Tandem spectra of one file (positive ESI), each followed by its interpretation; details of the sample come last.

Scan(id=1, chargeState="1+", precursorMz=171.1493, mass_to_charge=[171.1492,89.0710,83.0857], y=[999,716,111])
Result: Likely formula C9H18N2O ([M+H]+, ion C9H19N2O+). (p = 0.91). Retention time: 19 s.
Peak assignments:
83.0857: C6H11+ (loss of C3H8N2O)
89.0710: C3H9N2O+ (loss of C6H10)
171.1492: C9H19N2O+ precursor

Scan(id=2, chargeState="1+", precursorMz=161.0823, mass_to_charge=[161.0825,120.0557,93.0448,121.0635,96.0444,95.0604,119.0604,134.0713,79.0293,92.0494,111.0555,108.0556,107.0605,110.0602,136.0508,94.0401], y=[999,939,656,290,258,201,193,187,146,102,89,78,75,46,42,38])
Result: Ion formula C8H9N4+; adduct and structure open. (p = 1.00). Retention time: 13 s.
Peak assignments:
79.0293: C4H3N2+ (loss of C4H6N2)
92.0494: C6H6N+ (loss of C2H3N3)
93.0448: C5H5N2+ (loss of C3H4N2)
94.0401: C4H4N3+ (loss of C4H5N)
95.0604: C5H7N2+ (loss of C3H2N2)
107.0605: C6H7N2+ (loss of C2H2N2)
108.0556: C5H6N3+ (loss of C3H3N)
119.0604: C7H7N2+ (loss of CH2N2)
120.0557: C6H6N3+ (loss of C2H3N)
121.0635: C6H7N3+•
134.0713: C7H8N3+ (loss of HCN)
161.0825: C8H9N4+ precursor

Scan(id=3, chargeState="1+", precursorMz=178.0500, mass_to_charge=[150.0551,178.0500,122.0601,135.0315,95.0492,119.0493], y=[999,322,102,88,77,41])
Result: Likely formula C9H7NO3 ([M+H]+, ion C9H8NO3+). (p = 0.82). Retention time: 56 s.
Peak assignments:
95.0492: C6H7O+ (loss of C3HNO2)
119.0493: C8H7O+ (loss of CHNO2)
122.0601: C7H8NO+ (loss of C2O2)
150.0551: C8H8NO2+ (loss of CO)
178.0500: C9H8NO3+ precursor
Possible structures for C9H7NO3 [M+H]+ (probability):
5-Methoxyisatin, COc1ccc2c(c1)C(=O)C(=O)N2: 0.18
something else: 0.82

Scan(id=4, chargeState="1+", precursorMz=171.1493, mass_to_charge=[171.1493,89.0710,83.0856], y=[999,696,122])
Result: Likely formula C9H18N2O ([M+H]+, ion C9H19N2O+). (p = 0.93). Retention time: 9 s.
Peak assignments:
83.0856: C6H11+ (loss of C3H8N2O)
89.0710: C3H9N2O+ (loss of C6H10)
171.1493: C9H19N2O+ precursor

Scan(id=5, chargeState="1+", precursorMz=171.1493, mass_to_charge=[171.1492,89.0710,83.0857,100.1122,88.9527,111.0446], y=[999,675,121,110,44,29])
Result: Likely formula C9H18N2O ([M+H]+, ion C9H19N2O+). (p = 0.94). Retention time: 58 s.
Peak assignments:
83.0857: C6H11+ (loss of C3H8N2O)
89.0710: C3H9N2O+ (loss of C6H10)
100.1122: C6H14N+ (loss of C3H5NO)
171.1492: C9H19N2O+ precursor
Possible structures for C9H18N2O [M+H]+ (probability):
2-amino-N-cyclohexylpropanamide, CC(N)C(=O)NC1CCCCC1: 0.04
2-(methylamino)-N-(1-methylcyclopentyl)acetamide, CNCC(=O)NC1(C)CCCC1: 0.04
1-Cyclohexyl-3-ethylurea, CCNC(=O)NC1CCCCC1: 0.04
something else: 0.88

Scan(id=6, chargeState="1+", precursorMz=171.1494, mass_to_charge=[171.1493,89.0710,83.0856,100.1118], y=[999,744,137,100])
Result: Likely formula C9H18N2O ([M+H]+, ion C9H19N2O+). (p = 0.94). Retention time: 53 s.
Peak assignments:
83.0856: C6H11+ (loss of C3H8N2O)
89.0710: C3H9N2O+ (loss of C6H10)
100.1118: C6H14N+ (loss of C3H5NO)
171.1493: C9H19N2O+ precursor
Possible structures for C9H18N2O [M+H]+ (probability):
2-amino-N-cyclohexylpropanamide, CC(N)C(=O)NC1CCCCC1: 0.04
2-(methylamino)-N-(1-methylcyclopentyl)acetamide, CNCC(=O)NC1(C)CCCC1: 0.04
1-Cyclohexyl-3-ethylurea, CCNC(=O)NC1CCCCC1: 0.04
something else: 0.88

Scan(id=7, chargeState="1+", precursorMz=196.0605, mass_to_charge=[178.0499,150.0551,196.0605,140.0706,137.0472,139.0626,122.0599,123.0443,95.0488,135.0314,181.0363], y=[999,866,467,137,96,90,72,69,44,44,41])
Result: Likely formula C9H9NO4 ([M+H]+, ion C9H10NO4+). (p = 0.96). Retention time: 14 s.
Peak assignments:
95.0488: C6H7O+
122.0599: C7H8NO+ (loss of C2H2O3)
123.0443: C7H7O2+ (loss of C2H3NO2)
140.0706: C7H10NO2+ (loss of C2O2)
150.0551: C8H8NO2+ (loss of CH2O2)
178.0499: C9H8NO3+ (loss of H2O)
196.0605: C9H10NO4+ precursor
Possible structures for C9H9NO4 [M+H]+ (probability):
2-Hydroxy-7-methoxy-2H-1,4-benzoxazin-3(4H)-one, COc1ccc2c(c1)OC(O)C(=O)N2: 0.55
something else: 0.45

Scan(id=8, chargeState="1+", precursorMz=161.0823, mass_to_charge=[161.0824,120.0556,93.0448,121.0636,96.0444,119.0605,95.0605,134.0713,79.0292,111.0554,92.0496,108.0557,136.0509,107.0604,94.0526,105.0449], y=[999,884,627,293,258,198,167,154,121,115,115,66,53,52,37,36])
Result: Ion formula C8H9N4+; adduct and structure open. (p = 1.00). Retention time: 8 s.
Peak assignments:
79.0292: C4H3N2+ (loss of C4H6N2)
92.0496: C6H6N+ (loss of C2H3N3)
93.0448: C5H5N2+ (loss of C3H4N2)
95.0605: C5H7N2+ (loss of C3H2N2)
105.0449: C6H5N2+ (loss of C2H4N2)
107.0604: C6H7N2+ (loss of C2H2N2)
108.0557: C5H6N3+ (loss of C3H3N)
119.0605: C7H7N2+ (loss of CH2N2)
120.0556: C6H6N3+ (loss of C2H3N)
121.0636: C6H7N3+•
134.0713: C7H8N3+ (loss of HCN)
161.0824: C8H9N4+ precursor

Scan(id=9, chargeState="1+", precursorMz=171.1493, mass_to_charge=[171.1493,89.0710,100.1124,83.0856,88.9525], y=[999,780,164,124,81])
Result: Likely formula C9H18N2O ([M+H]+, ion C9H19N2O+). (p = 0.93). Retention time: 47 s.
Peak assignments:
83.0856: C6H11+ (loss of C3H8N2O)
89.0710: C3H9N2O+ (loss of C6H10)
100.1124: C6H14N+ (loss of C3H5NO)
171.1493: C9H19N2O+ precursor
Possible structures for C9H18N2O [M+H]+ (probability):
2-amino-N-cyclohexylpropanamide, CC(N)C(=O)NC1CCCCC1: 0.04
2-(methylamino)-N-(1-methylcyclopentyl)acetamide, CNCC(=O)NC1(C)CCCC1: 0.04
1-Cyclohexyl-3-ethylurea, CCNC(=O)NC1CCCCC1: 0.04
something else: 0.88

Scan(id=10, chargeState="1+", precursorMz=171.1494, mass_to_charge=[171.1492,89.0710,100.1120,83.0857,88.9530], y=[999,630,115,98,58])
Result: Likely formula C9H18N2O ([M+H]+, ion C9H19N2O+). (p = 0.93). Retention time: 63 s.
Peak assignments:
83.0857: C6H11+ (loss of C3H8N2O)
89.0710: C3H9N2O+ (loss of C6H10)
100.1120: C6H14N+ (loss of C3H5NO)
171.1492: C9H19N2O+ precursor
Possible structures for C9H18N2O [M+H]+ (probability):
2-amino-N-cyclohexylpropanamide, CC(N)C(=O)NC1CCCCC1: 0.04
2-(methylamino)-N-(1-methylcyclopentyl)acetamide, CNCC(=O)NC1(C)CCCC1: 0.04
1-Cyclohexyl-3-ethylurea, CCNC(=O)NC1CCCCC1: 0.04
something else: 0.88

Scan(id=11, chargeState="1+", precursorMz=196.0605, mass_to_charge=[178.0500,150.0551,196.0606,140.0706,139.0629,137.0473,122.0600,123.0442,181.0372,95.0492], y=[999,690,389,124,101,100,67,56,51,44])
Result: Likely formula C9H9NO4 ([M+H]+, ion C9H10NO4+). (p = 0.95). Retention time: 19 s.
Peak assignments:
95.0492: C6H7O+
122.0600: C7H8NO+ (loss of C2H2O3)
123.0442: C7H7O2+ (loss of C2H3NO2)
137.0473: C7H7NO2+•
139.0629: C7H9NO2+•
140.0706: C7H10NO2+ (loss of C2O2)
150.0551: C8H8NO2+ (loss of CH2O2)
178.0500: C9H8NO3+ (loss of H2O)
196.0606: C9H10NO4+ precursor
Possible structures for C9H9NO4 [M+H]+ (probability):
2-Hydroxy-7-methoxy-2H-1,4-benzoxazin-3(4H)-one, COc1ccc2c(c1)OC(O)C(=O)N2: 0.55
something else: 0.45

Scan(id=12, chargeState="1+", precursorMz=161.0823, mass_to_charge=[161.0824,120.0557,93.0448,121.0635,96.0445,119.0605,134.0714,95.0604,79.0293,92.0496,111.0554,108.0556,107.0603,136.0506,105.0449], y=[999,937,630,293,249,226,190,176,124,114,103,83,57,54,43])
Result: Ion formula C8H9N4+; adduct and structure open. (p = 1.00). Retention time: 23 s.
Peak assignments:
79.0293: C4H3N2+ (loss of C4H6N2)
92.0496: C6H6N+ (loss of C2H3N3)
93.0448: C5H5N2+ (loss of C3H4N2)
95.0604: C5H7N2+ (loss of C3H2N2)
105.0449: C6H5N2+ (loss of C2H4N2)
107.0603: C6H7N2+ (loss of C2H2N2)
108.0556: C5H6N3+ (loss of C3H3N)
119.0605: C7H7N2+ (loss of CH2N2)
120.0557: C6H6N3+ (loss of C2H3N)
121.0635: C6H7N3+•
134.0714: C7H8N3+ (loss of HCN)
161.0824: C8H9N4+ precursor

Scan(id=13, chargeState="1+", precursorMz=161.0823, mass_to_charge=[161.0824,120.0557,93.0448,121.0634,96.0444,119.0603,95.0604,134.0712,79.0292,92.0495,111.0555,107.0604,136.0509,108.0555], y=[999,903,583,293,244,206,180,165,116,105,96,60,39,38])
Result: Ion formula C8H9N4+; adduct and structure open. (p = 1.00). Retention time: 18 s.
Peak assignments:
79.0292: C4H3N2+ (loss of C4H6N2)
92.0495: C6H6N+ (loss of C2H3N3)
93.0448: C5H5N2+ (loss of C3H4N2)
95.0604: C5H7N2+ (loss of C3H2N2)
107.0604: C6H7N2+ (loss of C2H2N2)
108.0555: C5H6N3+ (loss of C3H3N)
119.0603: C7H7N2+ (loss of CH2N2)
120.0557: C6H6N3+ (loss of C2H3N)
121.0634: C6H7N3+•
134.0712: C7H8N3+ (loss of HCN)
161.0824: C8H9N4+ precursor

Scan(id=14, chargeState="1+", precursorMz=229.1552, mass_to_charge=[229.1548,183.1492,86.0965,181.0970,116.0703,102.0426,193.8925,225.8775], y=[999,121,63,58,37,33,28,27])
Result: Likely formula C11H20N2O3 ([M+H]+, ion C11H21N2O3+). Class: Carboxylic acids and derivatives. (p = 0.84). Retention time: 39 s.
Peak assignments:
86.0965: C5H12N+
116.0703: C5H10NO2+
181.0970: C9H13N2O2+ (loss of C2H8O)
183.1492: C10H19N2O+ (loss of CH2O2)
229.1548: C11H21N2O3+ precursor
Possible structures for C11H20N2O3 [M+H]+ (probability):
CC(C)CC(NC(=O)CCN1CC1)C(=O)O (in silico): 0.05
CC(NC(C)C(=O)NC1CCCC1)C(=O)O: 0.05
5S-hydroxynorvaline-S-Ile, CCC(C)C1NC(=O)C(CCCO)NC1=O: 0.04
something else: 0.86

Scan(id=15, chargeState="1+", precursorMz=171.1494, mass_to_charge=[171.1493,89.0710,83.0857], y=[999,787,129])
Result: Likely formula C9H18N2O ([M+H]+, ion C9H19N2O+). (p = 0.93). Retention time: 25 s.
Peak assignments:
83.0857: C6H11+ (loss of C3H8N2O)
89.0710: C3H9N2O+ (loss of C6H10)
171.1493: C9H19N2O+ precursor

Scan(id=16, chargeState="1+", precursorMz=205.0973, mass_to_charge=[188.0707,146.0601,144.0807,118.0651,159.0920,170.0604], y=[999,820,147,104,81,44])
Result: [M+H]+, C11H12N2O2, NC(Cc1c[nH]c2ccccc12)C(=O)O, Tryptophan [level 2] The spectrum does not separate it from O=C(O)CNCc1c[nH]c2ccccc12. Retention time: 60 s.
Peak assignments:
118.0651: C8H8N+ (loss of C3H5NO2)
144.0807: C10H10N+ (loss of CH3NO2)
146.0601: C9H8NO+ (loss of C2H5NO)
159.0920: C10H11N2+ (loss of CH2O2)
170.0604: C11H8NO+ (loss of H2O + NH3)
188.0707: C11H10NO2+ (loss of NH3)

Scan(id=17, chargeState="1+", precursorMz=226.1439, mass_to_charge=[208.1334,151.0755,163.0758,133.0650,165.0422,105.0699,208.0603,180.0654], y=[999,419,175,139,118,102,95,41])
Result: Likely formula C12H19NO3 ([M+H]+, ion C12H20NO3+). (p = 0.98). Retention time: 44 s.
Peak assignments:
105.0699: C8H9+
133.0650: C9H9O+ (loss of C3H11NO2)
151.0755: C9H11O2+ (loss of C3H9NO)
163.0758: C10H11O2+ (loss of C2H9NO)
208.1334: C12H18NO2+ (loss of H2O)

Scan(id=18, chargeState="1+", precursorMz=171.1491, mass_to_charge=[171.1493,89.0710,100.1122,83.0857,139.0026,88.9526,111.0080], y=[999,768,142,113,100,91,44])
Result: Likely formula C9H18N2O ([M+H]+, ion C9H19N2O+). (p = 0.92). Retention time: 42 s.
Peak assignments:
83.0857: C6H11+ (loss of C3H8N2O)
89.0710: C3H9N2O+ (loss of C6H10)
100.1122: C6H14N+ (loss of C3H5NO)
171.1493: C9H19N2O+ precursor
Possible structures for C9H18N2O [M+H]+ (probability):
2-amino-N-cyclohexylpropanamide, CC(N)C(=O)NC1CCCCC1: 0.04
2-(methylamino)-N-(1-methylcyclopentyl)acetamide, CNCC(=O)NC1(C)CCCC1: 0.04
1-Cyclohexyl-3-ethylurea, CCNC(=O)NC1CCCCC1: 0.04
something else: 0.88

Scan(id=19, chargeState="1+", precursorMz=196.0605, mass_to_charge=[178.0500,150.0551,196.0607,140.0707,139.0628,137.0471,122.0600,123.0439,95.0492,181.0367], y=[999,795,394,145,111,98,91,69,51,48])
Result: Likely formula C9H9NO4 ([M+H]+, ion C9H10NO4+). (p = 0.95). Retention time: 24 s.
Peak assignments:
95.0492: C6H7O+
122.0600: C7H8NO+ (loss of C2H2O3)
123.0439: C7H7O2+ (loss of C2H3NO2)
139.0628: C7H9NO2+•
140.0707: C7H10NO2+ (loss of C2O2)
150.0551: C8H8NO2+ (loss of CH2O2)
178.0500: C9H8NO3+ (loss of H2O)
196.0607: C9H10NO4+ precursor
Possible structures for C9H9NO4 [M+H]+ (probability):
2-Hydroxy-7-methoxy-2H-1,4-benzoxazin-3(4H)-one, COc1ccc2c(c1)OC(O)C(=O)N2: 0.55
something else: 0.45

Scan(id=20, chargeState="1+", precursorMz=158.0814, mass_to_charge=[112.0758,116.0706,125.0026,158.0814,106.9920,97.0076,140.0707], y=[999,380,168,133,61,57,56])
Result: Ion formula C7H12NO3+; adduct and structure open. (p = 1.00). Retention time: 35 s.
Peak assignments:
112.0758: C6H10NO+ (loss of CH2O2)
116.0706: C5H10NO2+ (loss of C2H2O)
140.0707: C7H10NO2+ (loss of H2O)
158.0814: C7H12NO3+ precursor

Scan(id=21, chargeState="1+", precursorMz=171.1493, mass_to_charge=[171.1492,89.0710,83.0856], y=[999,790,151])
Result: Likely formula C9H18N2O ([M+H]+, ion C9H19N2O+). (p = 0.89). Retention time: 3 s.
Peak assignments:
83.0856: C6H11+ (loss of C3H8N2O)
89.0710: C3H9N2O+ (loss of C6H10)
171.1492: C9H19N2O+ precursor
Possible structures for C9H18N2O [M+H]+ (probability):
3-Cyclohexyl-1,1-dimethylurea, CN(C)C(=O)NC1CCCCC1: 0.25
1-Cyclohexyl-3-ethylurea, CCNC(=O)NC1CCCCC1: 0.05
something else: 0.70

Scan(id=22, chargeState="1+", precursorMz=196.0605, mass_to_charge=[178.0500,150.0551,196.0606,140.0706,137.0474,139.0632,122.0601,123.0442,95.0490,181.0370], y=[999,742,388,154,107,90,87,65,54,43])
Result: Likely formula C9H9NO4 ([M+H]+, ion C9H10NO4+). (p = 0.95). Retention time: 8 s.
Peak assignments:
95.0490: C6H7O+
122.0601: C7H8NO+ (loss of C2H2O3)
123.0442: C7H7O2+ (loss of C2H3NO2)
137.0474: C7H7NO2+•
140.0706: C7H10NO2+ (loss of C2O2)
150.0551: C8H8NO2+ (loss of CH2O2)
178.0500: C9H8NO3+ (loss of H2O)
196.0606: C9H10NO4+ precursor
Possible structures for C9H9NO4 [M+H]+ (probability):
2-Hydroxy-7-methoxy-2H-1,4-benzoxazin-3(4H)-one, COc1ccc2c(c1)OC(O)C(=O)N2: 0.55
something else: 0.45

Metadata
Organism or sample type: Zea mays, Bacillus subtilis
Instrument: Q-Exactive
Preparation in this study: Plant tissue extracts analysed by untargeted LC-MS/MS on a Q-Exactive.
This injection: time: time point T4; material: root
Data set: Corn Time Laps II
